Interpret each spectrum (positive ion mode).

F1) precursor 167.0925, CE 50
81.0444 999 C4H5N2+ loss of C3H6N2O
118.9499 290
122.0714 643 C6H8N3+ loss of CH3NO
130.1037 200
139.0977 427 C6H11N4+ loss of CO
167.0918 444 precursor
ID: Likely formula C7H10N4O ([M+H]+, ion C7H11N4O+). Confidence 0.90. Eluted at 2.8 min.
Structure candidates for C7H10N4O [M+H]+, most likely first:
40% 4-amino-5-formamidomethyl-2-methylpyrimidine, Cc1ncc(CNC=O)c(N)n1
9% 3-methyl-7,8-dihydro-4H-imidazo[4,5-d][1,3]diazepin-8-ol, Cn1cnc2c1NC=NCC2O
6% Cc1cnc(CNC=O)nc1N (in silico)
45% none of these

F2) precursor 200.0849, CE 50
54.0339 433 C3H4N+
60.0807 999 C3H10N+
106.0403 112 C5H4N3+ loss of C3H10OS
120.9410 136
141.0118 804 C5H5N2OS+ loss of C3H9N
167.1471 113
ID: Tentative composition C8H14N3OS+. Confidence 0.89. Eluted at 2.9 min.

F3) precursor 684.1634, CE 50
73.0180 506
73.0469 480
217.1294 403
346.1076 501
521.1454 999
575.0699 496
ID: No confident match or formula. Eluted at 3.1 min.

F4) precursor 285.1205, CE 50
86.0965 999 C5H12N+
153.0467 230
198.0516 486 C10H9NNaO2+ loss of C4H9NO
226.0973 243
237.7336 271
257.2491 238
ID: The ion is C14H18N2NaO3+. This ion alone may not settle the call. Confidence 0.98. Eluted at 3.2 min.

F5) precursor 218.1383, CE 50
85.0282 999 C4H5O2+
94.0620 207
94.9353 184
191.9864 204
ID: The ion is C10H20NO4+. Confidence 1.00. Eluted at 4.8 min.

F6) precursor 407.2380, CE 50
54.9654 121
55.0539 103 C4H7+
85.0283 999 C4H5O2+
125.1531 100
145.0500 112 C6H9O4+
204.1225 729 C9H18NO4+
377.9642 127
ID: The ion is C18H35N2O8+. Confidence 1.00. Eluted at 5.0 min.

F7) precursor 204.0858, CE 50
60.0807 131 C3H10N+
85.0283 999 C4H5O2+
145.0493 66 C6H9O4+ loss of C2H5NO
ID: The ion is C8H14NO5+. Confidence 0.92. Eluted at 5.2 min.

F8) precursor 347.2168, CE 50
60.0808 105 C3H10N+
85.0281 999 C4H5O2+
109.0765 92 C6H9N2+
126.1709 91
145.0498 102 C6H9O4+
204.1237 660 C9H18NO4+
ID: The ion is C16H31N2O6+. Confidence 0.98. Eluted at 5.4 min.

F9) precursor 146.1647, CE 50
58.0650 505 C3H8N+ loss of C4H12N2
59.0684 117
72.0807 999 C4H10N+ loss of C3H10N2
84.0808 443
85.0836 136
86.0872 108
112.1119 145
114.1159 81
118.0658 85
ID: Likely formula C7H19N3 ([M+H]+, ion C7H20N3+). Confidence 0.95. Eluted at 5.8 min.
Structure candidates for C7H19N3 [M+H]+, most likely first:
30% spermidine, NCCCCNCCCN
70% none of these

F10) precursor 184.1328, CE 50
58.0651 12 C3H8N+
84.0805 18 C5H10N+
96.0807 16 C6H10N+ loss of C4H8O2
142.0860 34 C7H12NO2+ loss of C3H6
169.0660 13
184.1330 999 precursor
ID: The ion is C10H18NO2+. Confidence 0.98. Eluted at 6.0 min.

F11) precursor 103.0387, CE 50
43.0177 549 C2H3O+ loss of C2H4O2
57.0333 434 C3H5O+ loss of CH2O2
58.0655 498
85.0286 999 C4H5O2+ loss of H2O
97.9997 426
103.0386 730 precursor
ID: The ion is C4H7O3+. Possibly formed in the source. Confidence 1.00. Eluted at 7.5 min.

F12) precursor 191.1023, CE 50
44.0493 462 C2H6N+
62.0601 998 C2H8NO+
84.0446 999 C4H6NO+
140.9836 324
ID: Likely formula C7H14N2O4 ([M+H]+, ion C7H15N2O4+). Confidence 0.99. Eluted at 9.7 min.
Structure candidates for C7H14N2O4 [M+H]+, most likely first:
21% 2-amino-5-(2-aminoethoxy)-5-oxopentanoic acid, NCCOC(=O)CCC(N)C(=O)O
11% 4-amino-5-(2-aminoethoxy)-5-oxopentanoic acid, NCCOC(=O)C(N)CCC(=O)O
11% n5-(2-hydroxyethyl)-l-glutamine, NC(CCC(=O)NCCO)C(=O)O
57% none of these

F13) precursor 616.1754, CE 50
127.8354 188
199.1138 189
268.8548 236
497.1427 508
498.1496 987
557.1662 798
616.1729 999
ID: No annotation. Eluted at 9.9 min.

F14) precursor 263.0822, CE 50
78.0005 416 CH4NOS+
140.1395 411
160.9658 673 C3H6KO3S+
263.0820 999 precursor
ID: The ion is C8H20KN2O3S+. This ion alone may not settle the call. Confidence 0.98. Eluted at 10.0 min.

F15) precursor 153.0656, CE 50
42.0340 53 C2H4N+
68.0494 113 C4H6N+ loss of C3H3NO2
82.0654 51 C5H8N+ loss of C2HNO2
83.0605 163 C4H7N2+ loss of C3H2O2
99.0557 83 C4H7N2O+ loss of C3H2O
107.0607 92 C6H7N2+ loss of CH2O2
109.0759 191 C6H9N2+ loss of CO2
111.0551 999 C5H7N2O+ loss of C2H2O
120.8870 45
125.0711 113 C6H9N2O+ loss of CO
135.0551 230 C7H7N2O+ loss of H2O
153.0654 255 precursor
ID: The ion is C7H9N2O2+. Confidence 1.00. Eluted at 10.0 min.

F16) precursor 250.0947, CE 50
163.0271 156 C6H8KN2O+ loss of C4H9NO
189.1437 190
191.0817 999
250.0928 219 precursor
ID: The ion is C10H17KN3O2+. This ion alone may not settle the call. Confidence 0.98. Eluted at 10.0 min.

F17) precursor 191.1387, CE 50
60.0809 999 C3H10N+
94.0645 280 C6H8N+ loss of C2H11NO3
104.0707 394 C4H10NO2+ loss of C4H9NO
ID: The ion is C8H19N2O3+. Confidence 0.98. Eluted at 10.1 min.

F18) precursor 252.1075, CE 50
84.0443 999 C4H6NO+
85.0285 676 C4H5O2+
85.1224 683
140.9361 612
206.1017 695 C8H16NO5+ loss of CH2O2
ID: The ion is C9H18NO7+. Confidence 0.93. Eluted at 11.5 min.
Structure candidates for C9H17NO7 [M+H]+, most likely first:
43% CC(OC(C(N)C=O)C(O)C(O)CO)C(=O)O
4% 3-aminopropyl beta-galactopyranosiduronic acid, NCCCOC1OC(C(=O)O)C(O)C(O)C1O
3% CC1OC(OCC(N)C(=O)O)C(O)C(O)C1O
50% none of these

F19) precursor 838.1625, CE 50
103.0410 443
110.0711 999 C5H8N3+
168.9510 475
281.9906 496
ID: The ion is C25H43N7O17P3S+. Confidence 0.93. Eluted at 15.3 min.
Structure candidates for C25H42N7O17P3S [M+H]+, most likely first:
28% butanoyl-CoA, CCCC(=O)SCCNC(=O)CCNC(=O)C(O)C(C)(C)COP(=O)(O)OP(=O)(O)OCC1OC(n2cnc3c(N)ncnc32)C(O)C1OP(=O)(O)O
72% none of these

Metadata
Organism: Homo sapiens (uninfected)
Instrument: Thermo Orbitrap Exploris 240
Sample metadata: health: uninfected; treatment: vehicle (DMSO); material: red blood cells; time: 12 h; chromatography: HILIC; Atlantis Premier BEH Z-HILIC (100 x 2.1mm, 1.7um)
Title: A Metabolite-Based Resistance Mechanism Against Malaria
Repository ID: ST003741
